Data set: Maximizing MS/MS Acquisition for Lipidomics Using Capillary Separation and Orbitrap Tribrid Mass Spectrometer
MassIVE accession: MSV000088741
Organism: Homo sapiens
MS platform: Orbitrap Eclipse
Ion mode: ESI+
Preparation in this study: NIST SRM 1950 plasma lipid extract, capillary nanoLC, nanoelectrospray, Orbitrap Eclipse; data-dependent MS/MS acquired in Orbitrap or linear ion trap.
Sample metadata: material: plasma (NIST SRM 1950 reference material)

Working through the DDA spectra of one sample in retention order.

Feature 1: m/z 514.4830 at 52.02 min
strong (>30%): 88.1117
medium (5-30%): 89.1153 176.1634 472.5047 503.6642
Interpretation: The ion is C31H64NO4+.
Fragment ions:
- 176.1634 = C9H22NO2+

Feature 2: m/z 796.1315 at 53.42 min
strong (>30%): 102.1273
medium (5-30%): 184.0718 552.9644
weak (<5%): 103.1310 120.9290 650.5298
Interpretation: Unassigned.

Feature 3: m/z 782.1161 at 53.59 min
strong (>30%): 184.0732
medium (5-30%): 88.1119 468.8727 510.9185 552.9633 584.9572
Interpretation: No annotation.

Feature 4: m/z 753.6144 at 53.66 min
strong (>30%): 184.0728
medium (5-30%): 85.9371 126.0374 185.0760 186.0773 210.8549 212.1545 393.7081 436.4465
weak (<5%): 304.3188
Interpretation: No confident match or formula.

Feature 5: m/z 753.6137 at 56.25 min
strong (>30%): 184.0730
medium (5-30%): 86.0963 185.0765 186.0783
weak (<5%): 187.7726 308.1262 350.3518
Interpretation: Not annotated.

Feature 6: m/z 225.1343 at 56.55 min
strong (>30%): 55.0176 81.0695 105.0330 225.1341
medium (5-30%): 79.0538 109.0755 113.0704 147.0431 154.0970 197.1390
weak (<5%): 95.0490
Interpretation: Formula only (level 4): ion C10H17N4O2+; adduct uncertain.
Fragment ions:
- 55.0176 = C3H3O+
- 79.0538 = C6H7+
- 81.0695 = C6H9+
- 95.0490 = C6H7O+
- 105.0330 = C7H5O+
- 109.0755 = C6H9N2+
- 113.0704 = C5H9N2O+
- 154.0970 = C7H12N3O+ loss of C3H5NO
- 197.1390 = C9H17N4O+ loss of CO
- 225.1341 = C10H17N4O2+ (precursor)

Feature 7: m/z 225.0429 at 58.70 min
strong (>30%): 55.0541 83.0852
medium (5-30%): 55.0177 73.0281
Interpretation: The ion is best explained as C7H13O6S+.
Fragment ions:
- 55.0177 = C3H3O+
- 55.0541 = C4H7+
- 73.0281 = C3H5O2+
- 83.0852 = C6H11+
